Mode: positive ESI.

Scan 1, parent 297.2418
Vs [above 70% of base peak] | 169.122 [C10H17O2+ (loss of C8H16O)]
S [30-70%] | 57.070 [C4H9+]; 67.055 [C5H7+]; 81.070 [C6H9+]; 95.086 [C7H11+]; 109.101 [C8H13+ (loss of C10H20O3)]
M [10-30%] | 123.117 [C9H15+ (loss of C9H18O3)]; 127.112 [C8H15O+ (loss of C10H18O2)]; 135.117 [C10H15+ (loss of C8H18O3)]; 170.126; 183.138 [C11H19O2+ (loss of C7H14O)]; 279.232 [C18H31O2+ (loss of H2O)]
W [below 10%] | 55.055 [C4H7+]; 57.034; 69.070 [C5H9+]; 79.054 [C6H7+]; 82.073; 83.086 [C6H11+]; 93.070 [C7H9+]; 96.089; 97.101 [C7H13+]; 107.086 [C8H11+ (loss of C10H22O3)]; 119.086; 121.101 [C9H13+ (loss of C9H20O3)]; 133.101; 137.133 [C10H17+ (loss of C8H16O3)]; 139.112 [C9H15O+ (loss of C9H18O2)]; 147.117 [C11H15+ (loss of C7H18O3)]; 149.133 [C11H17+ (loss of C7H16O3)]; 153.128 [C10H17O+ (loss of C8H16O2)]; 155.143 [C10H19O+ (loss of C8H14O2)]; 173.132; 251.237; 261.221 [C18H29O+ (loss of 2 H2O)]; 280.235; 297.240 [precursor]
Assignment: Ion formula C18H33O3+; adduct and structure open. It comes off at 4.4 min.

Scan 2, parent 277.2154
Vs [above 70% of base peak] | 93.070 [C7H9+ (loss of C11H20O2)]; 277.216 [precursor]
S [30-70%] | 67.055 [C5H7+]; 71.086 [C5H11+]; 79.054 [C6H7+ (loss of C12H22O2)]; 81.070 [C6H9+ (loss of C12H20O2)]; 95.086 [C7H11+ (loss of C11H18O2)]; 99.081 [C6H11O+ (loss of C12H18O)]; 107.086 [C8H11+ (loss of C10H18O2)]; 121.101 [C9H13+ (loss of C9H16O2)]; 135.117 [C10H15+ (loss of C8H14O2)]; 179.143 [C12H19O+ (loss of C6H10O)]
M [10-30%] | 55.055 [C4H7+]; 57.070 [C4H9+]; 69.070 [C5H9+]; 83.086 [C6H11+ (loss of C12H18O2)]; 91.054 [C7H7+ (loss of C11H22O2)]; 105.070 [C8H9+ (loss of C10H20O2)]; 109.101 [C8H13+ (loss of C10H16O2)]; 119.086 [C9H11+ (loss of C9H18O2)]; 133.101 [C10H13+ (loss of C8H16O2)]; 147.117 [C11H15+ (loss of C7H14O2)]; 149.133 [C11H17+ (loss of C7H12O2)]; 151.112 [C10H15O+ (loss of C8H14O)]; 161.133 [C12H17+ (loss of C6H12O2)]; 163.149 [C12H19+ (loss of C6H10O2)]; 197.012; 235.169 [C15H23O2+ (loss of C3H6)]
W [below 10%] | 85.065 [C5H9O+ (loss of C13H20O)]; 95.049 [C6H7O+ (loss of C12H22O)]; 97.101 [C7H13+ (loss of C11H16O2)]; 125.096 [C8H13O+ (loss of C10H16O)]; 159.117 [C12H15+ (loss of C6H14O2)]; 171.117; 180.147; 259.205 [C18H27O+ (loss of H2O)]
Assignment: Ion formula C18H29O2+; adduct and structure open. It comes off at 4.2 min.

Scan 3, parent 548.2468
Vs [above 70% of base peak] | 163.076 [C10H11O2+]
S [30-70%] | 105.034 [C7H5O+]; 149.060 [C9H9O2+]
W [below 10%] | 89.060; 113.060 [C6H9O2+]; 150.063; 164.079; 193.086 [C11H13O3+]; 351.144 [C18H23O7+ (loss of C10H15NO3)]
Assignment: Ion C28H38NO10+, likely [M+NH4]+ of C28H34O10; structure open. Likely class: Benzene and substituted derivatives. It comes off at 4.2 min.

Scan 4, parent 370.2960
Vs [above 70% of base peak] | 121.065 [C8H9O+]; 227.128 [C12H19O4+ (loss of C9H21N)]
S [30-70%] | 71.086 [C5H11+]; 85.101 [C6H13+]; 89.060; 165.091 [C10H13O2+]
M [10-30%] | 57.070 [C4H9+]; 93.070 [C7H9+]; 133.086; 228.131
W [below 10%] | 55.055; 67.055 [C5H7+]; 69.070 [C5H9+]; 81.070 [C6H9+]; 83.086 [C6H11+]; 91.054; 95.049 [C6H7O+]; 95.086 [C7H11+]; 97.101 [C7H13+]; 99.081; 107.086; 109.101 [C8H13+]; 121.101 [C9H13+]; 122.068; 123.117; 124.087; 135.117; 139.075 [C8H11O2+]; 147.081 [C10H11O+]; 166.095; 183.102; 209.117; 353.270 [C21H37O4+ (loss of NH3)]
Assignment: Ion C21H40NO4+, likely [M+NH4]+ of C21H36O4; structure open. Likely class: Phenol ethers. It comes off at 4.5 min.
Structure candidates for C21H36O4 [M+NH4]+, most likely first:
- 30% CCCCCCC(C)(C)c1ccc(OCCOCCOCCO)cc1
- 70% none of these

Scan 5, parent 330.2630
Vs [above 70% of base peak] | 97.101 [C7H13+]; 125.096 [C8H13O+]; 277.216 [C18H29O2+ (loss of 2 H2O + NH3)]
S [30-70%] | 57.070 [C4H9+]; 67.055 [C5H7+]; 81.070 [C6H9+]; 83.086 [C6H11+]; 93.070 [C7H9+]; 95.086 [C7H11+]; 107.086 [C8H11+]; 109.101 [C8H13+]; 189.112 [C9H17O4+ (loss of C9H19N)]; 295.226 [C18H31O3+ (loss of H2O + NH3)]
M [10-30%] | 55.055 [C4H7+]; 69.070 [C5H9+]; 71.086 [C5H11+]; 79.054 [C6H7+]; 105.070 [C8H9+]; 119.086 [C9H11+]; 121.101 [C9H13+]; 123.117 [C9H15+]; 127.112 [C8H15O+]; 133.101 [C10H13+ (loss of C8H23NO4)]; 135.080 [C9H11O+ (loss of C9H25NO3)]; 135.117 [C10H15+ (loss of C8H21NO4)]; 137.096 [C9H13O+ (loss of C9H23NO3)]; 139.112 [C9H15O+ (loss of C9H21NO3)]; 149.133 [C11H17+ (loss of C7H19NO4)]; 151.112 [C10H15O+ (loss of C8H21NO3)]; 161.133 [C12H17+ (loss of C6H19NO4)]; 169.122 [C10H17O2+ (loss of C8H19NO2)]; 171.102 [C9H15O3+ (loss of C9H21NO)]; 173.117 [C9H17O3+ (loss of C9H19NO)]; 249.222 [C17H29O+ (loss of CH7NO3)]; 278.219; 296.230
Assignment: Ion C18H36NO4+, likely [M+NH4]+ of C18H32O4; structure open. It comes off at 4.2 min.

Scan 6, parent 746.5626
Vs [above 70% of base peak] | 89.060 [C4H9O2+]
S [30-70%] | 57.070 [C4H9+]; 71.086 [C5H11+]; 133.086 [C6H13O3+]
M [10-30%] | 85.101 [C6H13+]; 87.044 [C4H7O2+]; 177.112 [C8H17O4+]
W [below 10%] | 69.070 [C5H9+]; 73.065 [C4H9O+]; 83.086; 90.063; 97.101; 99.117 [C7H15+]; 111.117 [C8H15+]; 117.091 [C6H13O2+]; 131.070; 134.089; 447.348
Assignment: Ion C37H80NO13+, likely [M+NH4]+ of C37H76O13; structure open. Likely class: Organooxygen compounds. It comes off at 4.5 min.
Structure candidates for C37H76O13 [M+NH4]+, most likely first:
- 30% CCCCCCCCCCCCCOCCOCCOCCOCCOCCOCCOCCOCCOCCOCCOCCOCCO
- 6% CC(C)CCCCCCCCCCOCCOCCOCCOCCOCCOCCOCCOCCOCCOCCOCCOCCO
- 64% none of these

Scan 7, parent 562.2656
Vs [above 70% of base peak] | 149.060 [C9H9O2+]; 163.075 [C10H11O2+]
S [30-70%] | 105.034 [C7H5O+]
M [10-30%] | 164.079; 193.086 [C11H13O3+]
W [below 10%] | 89.060 [C4H9O2+]; 127.075 [C7H11O2+]; 133.086; 150.063; 365.160 [C19H25O7+ (loss of C10H15NO3)]
Assignment: Ion C29H40NO10+, likely [M+NH4]+ of C29H36O10; structure open. Likely class: Benzene and substituted derivatives. It comes off at 4.3 min.

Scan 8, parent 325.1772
Vs [above 70% of base peak] | 156.990 [C2H6O6P+ (loss of C12H24)]
S [30-70%] | 138.979 [C2H4O5P+ (loss of C12H26O)]; 213.052 [C6H14O6P+ (loss of C8H16)]
M [10-30%] | 98.984 [H4O4P+]
W [below 10%] | 57.070; 269.115 [C10H22O6P+ (loss of C4H8)]
Assignment: Ion C14H30O6P+, likely [M+H]+ of C14H29O6P; structure open. Likely class: Organic phosphonic acids and derivatives. It comes off at 4.1 min.

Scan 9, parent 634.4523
Vs [above 70% of base peak] | 89.060 [C4H9O2+ (*CCOCCO)]
S [30-70%] | 71.086 [C5H11+ (*CCCCC)]; 133.086 [C6H13O3+ (*CCOCCOCCO)]
M [10-30%] | 57.070 [C4H9+ (*CCCC)]; 85.101 [C6H13+ (*CCCCCC)]; 87.044 [C4H7O2+]; 121.065 [C8H9O+]; 165.091 [C10H13O2+]; 177.112 [C8H17O4+ (*CCOCCOCCOCCO)]; 247.206 [C17H27O+ (*CCOc1ccc(CCCCCCCCC)cc1)]; 291.232 [C19H31O2+ (*CCOCCOc1ccc(CCCCCCCCC)cc1)]
W [below 10%] | 90.063; 131.070 [C6H11O3+]; 134.089; 135.081 [C9H11O+]; 147.081 [C10H11O+]; 149.096 [C10H13O+]; 163.112 [C11H15O+]; 209.117 [C12H17O3+]; 292.235
Assignment: Neutral formula C33H60O10 ([M+NH4]+); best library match Nonoxynol-9, SMILES CCCCCCCCCc1ccc(OCCOCCOCCOCCOCCOCCOCCOCCOCCO)cc1. Compound class: Benzenoids / Phenol ethers. It comes off at 4.4 min.

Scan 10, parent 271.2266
Vs [above 70% of base peak] | 69.070 [C5H9+]; 81.070 [C6H9+ (loss of C10H22O3)]; 95.086 [C7H11+ (loss of C9H20O3)]; 217.195 [C16H25+ (loss of 3 H2O)]
S [30-70%] | 57.070 [C4H9+]; 67.055 [C5H7+]; 83.086 [C6H11+ (loss of C10H20O3)]; 97.101 [C7H13+ (loss of C9H18O3)]; 109.101 [C8H13+ (loss of C8H18O3)]; 121.101 [C9H13+ (loss of C7H18O3)]; 133.101 [C10H13+ (loss of C6H18O3)]; 135.117 [C10H15+ (loss of C6H16O3)]; 147.117 [C11H15+ (loss of C5H16O3)]; 161.133; 235.206 [C16H27O+ (loss of 2 H2O)]
M [10-30%] | 55.055 [C4H7+]; 71.050 [C4H7O+]; 71.086 [C5H11+]; 91.054; 93.070 [C7H9+ (loss of C9H22O3)]; 99.080 [C6H11O+ (loss of C10H20O2)]; 105.070; 107.086 [C8H11+ (loss of C8H20O3)]; 111.117 [C8H15+ (loss of C8H16O3)]; 119.086; 123.117 [C9H15+ (loss of C7H16O3)]; 137.096 [C9H13O+ (loss of C7H18O2)]; 137.133 [C10H17+ (loss of C6H14O3)]; 149.060; 149.133 [C11H17+ (loss of C5H14O3)]; 151.112; 151.149 [C11H19+ (loss of C5H12O3)]; 165.128; 175.148 [C13H19+ (loss of C3H12O3)]; 218.199; 271.227 [precursor]
Assignment: Level 3: related to the [M+H]+ ion of 12-Hydroxy lauric acid, O=C(O)CCCCCCCCCCCO, with +C4H6 (+54.0470 Da). So [M+H]+ of C16H30O3. The formula is firmer than the structure. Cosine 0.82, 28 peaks. It comes off at 4.1 min.

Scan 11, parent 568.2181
Vs [above 70% of base peak] | 149.060 [C9H9O2+]
M [10-30%] | 105.034 [C7H5O+]; 193.086 [C11H13O3+]
W [below 10%] | 150.063
Assignment: Ion C30H34NO10+, likely [M+NH4]+ of C30H30O10; structure open. It comes off at 4.2 min.
Structure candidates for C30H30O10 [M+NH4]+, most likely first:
- 19% O=C(OCCOCCOC(=O)c1ccccc1C(=O)OCCOCCOC(=O)c1ccccc1)c1ccccc1 (in silico)
- 81% none of these

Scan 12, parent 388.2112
Vs [above 70% of base peak] | 163.076 [C10H11O2+]
S [30-70%] | 105.034 [C7H5O+]
M [10-30%] | 67.055 [C5H7+]; 71.086 [C5H11+]; 81.070 [C6H9+]; 95.086 [C7H11+]; 97.102 [C7H13+]; 99.081 [C6H11O+]; 109.101 [C8H13+]; 121.101 [C9H13+]; 123.081; 125.096 [C8H13O+]; 135.117 [C10H15+]; 164.079; 353.268
W [below 10%] | 55.055 [C4H7+]; 57.070 [C4H9+]; 59.050 [C3H7O+]; 69.070 [C5H9+]; 71.049 [C4H7O+]; 83.086 [C6H11+]; 85.065 [C5H9O+]; 93.070 [C7H9+]; 97.065 [C6H9O+]; 99.044 [C5H7O2+]; 107.085 [C8H11+]; 111.081 [C7H11O+]; 123.117 [C9H15+]; 133.101 [C10H13+]; 135.081 [C9H11O+]; 147.117 [C11H15+]; 149.060 [C9H9O2+]; 153.091 [C9H13O2+]; 173.133 [C13H17+]; 195.065 [C10H11O4+ (loss of C12H19NO)]; 279.232
Assignment: Ion formula C22H30NO5+; adduct and structure open. It comes off at 4.1 min.

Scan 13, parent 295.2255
Vs [above 70% of base peak] | 71.086 [C5H11+]; 151.112 [C10H15O+ (loss of C8H16O2)]; 277.216 [C18H29O2+ (loss of H2O)]
S [30-70%] | 67.055 [C5H7+]; 69.070 [C5H9+]; 79.054 [C6H7+]; 81.070 [C6H9+]; 93.070 [C7H9+]; 95.049 [C6H7O+]; 95.086 [C7H11+]; 99.080 [C6H11O+ (loss of C12H20O2)]; 105.070 [C8H9+ (loss of C10H22O3)]; 107.086 [C8H11+ (loss of C10H20O3)]; 133.101 [C10H13+ (loss of C8H18O3)]; 135.117 [C10H15+ (loss of C8H16O3)]; 147.117 [C11H15+ (loss of C7H16O3)]; 161.133 [C12H17+ (loss of C6H14O3)]; 179.143 [C12H19O+ (loss of C6H12O2)]
M [10-30%] | 55.055 [C4H7+]; 57.070 [C4H9+]; 81.034 [C5H5O+]; 83.049 [C5H7O+]; 83.086 [C6H11+]; 91.054 [C7H7+]; 97.101 [C7H13+ (loss of C11H18O3)]; 109.101 [C8H13+ (loss of C10H18O3)]; 119.086 [C9H11+ (loss of C9H20O3)]; 121.101 [C9H13+ (loss of C9H18O3)]; 125.096 [C8H13O+ (loss of C10H18O2)]; 137.096 [C9H13O+ (loss of C9H18O2)]; 149.133 [C11H17+ (loss of C7H14O3)]; 163.112 [C11H15O+ (loss of C7H16O2)]; 165.128 [C11H17O+ (loss of C7H14O2)]; 241.195 [C18H25+ (loss of 3 H2O)]; 259.206 [C18H27O+ (loss of 2 H2O)]; 278.219
Assignment: Ion formula C18H31O3+; adduct and structure open. Likely class: Fatty Acyls. It comes off at 4.2 min.

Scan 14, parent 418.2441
Vs [above 70% of base peak] | 187.024 [C7H7O6+]
S [30-70%] | 141.018 [C6H5O4+]; 159.029 [C6H7O5+]; 169.013 [C7H5O5+]; 215.019 [C8H7O7+]; 271.081
M [10-30%] | 123.008; 243.086 [C11H15O6+ (loss of C9H21NO2)]
W [below 10%] | 57.070 [C4H9+]; 97.029; 142.022; 170.017; 188.027; 197.081; 216.022; 225.076 [C11H13O5+ (loss of C9H23NO3)]; 272.084; 299.149 [C15H23O6+ (loss of C5H13NO2)]
Assignment: Ion C20H36NO8+, likely [M+NH4]+ of C20H32O8; structure open. Likely class: Carboxylic acids and derivatives. It comes off at 4.3 min.

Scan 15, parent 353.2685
Vs [above 70% of base peak] | 57.070 [C4H9+]; 81.070 [C6H9+]; 95.086 [C7H11+]; 109.101 [C8H13+]; 169.122 [C10H17O2+ (loss of C11H20O2)]
S [30-70%] | 67.055 [C5H7+]; 69.070 [C5H9+]; 71.086 [C5H11+]; 89.060; 105.034 [C7H5O+]; 107.086 [C8H11+]; 121.101 [C9H13+]; 123.117 [C9H15+]; 127.112 [C8H15O+]; 135.117 [C10H15+]; 163.075 [C10H11O2+ (loss of C11H26O2)]; 183.138 [C11H19O2+ (loss of C10H18O2)]; 279.231 [C18H31O2+ (loss of C3H6O2)]; 353.269 [precursor]
M [10-30%] | 57.034 [C3H5O+]; 79.054 [C6H7+]; 83.086 [C6H11+]; 85.101 [C6H13+]; 93.070 [C7H9+]; 97.101 [C7H13+]; 99.080 [C6H11O+]; 119.086 [C9H11+]; 125.096 [C8H13O+]; 133.086; 133.101 [C10H13+]; 149.133 [C11H17+]; 153.127 [C10H17O+]; 155.143 [C10H19O+ (loss of C11H18O3)]; 169.159 [C11H21O+ (loss of C10H16O3)]; 195.123; 251.237 [C17H31O+ (loss of C4H6O3)]
Assignment: Ion formula C21H37O4+; adduct and structure open. It comes off at 4.1 min.

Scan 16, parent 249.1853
Vs [above 70% of base peak] | 179.107 [C11H15O2+ (loss of C5H10)]
S [30-70%] | 109.029 [C6H5O2+ (loss of C10H20)]
M [10-30%] | 71.086 [C5H11+ (loss of C11H14O2)]; 81.070 [C6H9+ (loss of C10H16O2)]; 95.086 [C7H11+ (loss of C9H14O2)]; 99.081 [C6H11O+ (loss of C10H14O)]; 109.101 [C8H13+ (loss of C8H12O2)]; 123.044 [C7H7O2+ (loss of C9H18)]; 137.060 [C8H9O2+ (loss of C8H16)]; 180.110; 249.184 [precursor]
W [below 10%] | 57.070 [C4H9+ (loss of C12H16O2)]; 59.050; 67.054; 69.070; 79.054 [C6H7+ (loss of C10H18O2)]; 85.065 [C5H9O+ (loss of C11H16O)]; 93.070 [C7H9+ (loss of C9H16O2)]; 95.049 [C6H7O+ (loss of C10H18O)]; 105.070; 107.086; 119.085 [C9H11+ (loss of C7H14O2)]; 121.065; 121.101; 124.087; 125.090; 133.101 [C10H13+ (loss of C6H12O2)]; 147.118 [C11H15+ (loss of C5H10O2)]; 151.112 [C10H15O+ (loss of C6H10O)]; 161.096 [C11H13O+ (loss of C5H12O)]; 193.122 [C12H17O2+ (loss of C4H8)]; 231.174 [C16H23O+ (loss of H2O)]
Assignment: Ion formula C16H25O2+; adduct and structure open. It comes off at 4.2 min.

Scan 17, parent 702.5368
Vs [above 70% of base peak] | 89.060 [C4H9O2+]
S [30-70%] | 57.070 [C4H9+]; 71.086 [C5H11+]; 133.086 [C6H13O3+]
M [10-30%] | 85.101 [C6H13+]; 87.044 [C4H7O2+]; 177.112 [C8H17O4+]
W [below 10%] | 69.070 [C5H9+]; 73.065 [C4H9O+]; 90.063; 97.101; 99.117 [C7H15+]; 111.117 [C8H15+]; 117.091 [C6H13O2+]; 131.070; 134.089; 221.138; 447.348
Assignment: Ion C35H76NO12+, likely [M+NH4]+ of C35H72O12; structure open. Likely class: Organooxygen compounds. It comes off at 4.5 min.
Structure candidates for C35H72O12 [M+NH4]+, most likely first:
- 30% CCCCCCCCCCCCCOCCOCCOCCOCCOCCOCCOCCOCCOCCOCCOCCO
- 8% CC(C)CCCCCCCCCCOCCOCCOCCOCCOCCOCCOCCOCCOCCOCCOCCO
- 62% none of these

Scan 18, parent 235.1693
Vs [above 70% of base peak] | 105.034 [C7H5O+ (loss of C8H18O)]
S [30-70%] | 109.029 [C6H5O2+ (loss of C9H18)]; 235.169 [precursor]
M [10-30%] | 57.070 [C4H9+ (loss of C11H14O2)]; 71.086 [C5H11+ (loss of C10H12O2)]; 95.086 [C7H11+ (loss of C8H12O2)]; 99.081 [C6H11O+ (loss of C9H12O)]; 179.107 [C11H15O2+ (loss of C4H8)]
W [below 10%] | 69.070 [C5H9+ (loss of C10H14O2)]; 73.029; 81.070 [C6H9+ (loss of C9H14O2)]; 93.070 [C7H9+ (loss of C8H14O2)]; 105.070 [C8H9+ (loss of C7H14O2)]; 106.037; 107.085 [C8H11+ (loss of C7H12O2)]; 109.101 [C8H13+ (loss of C7H10O2)]; 119.086 [C9H11+ (loss of C6H12O2)]; 123.044 [C7H7O2+ (loss of C8H16)]; 133.101 [C10H13+ (loss of C5H10O2)]; 217.196
Assignment: Ion C15H23O2+, likely [M+H]+ of C15H22O2; structure open. It comes off at 4.1 min.

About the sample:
Sample origin: Homo sapiens
Instrument: Q Exactive
Study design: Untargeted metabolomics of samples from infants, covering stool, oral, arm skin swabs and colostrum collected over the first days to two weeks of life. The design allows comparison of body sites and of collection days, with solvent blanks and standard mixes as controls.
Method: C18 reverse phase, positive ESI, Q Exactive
Time: day 1
Material: oral cavity swab
Extract: ethanol-water (9:1)
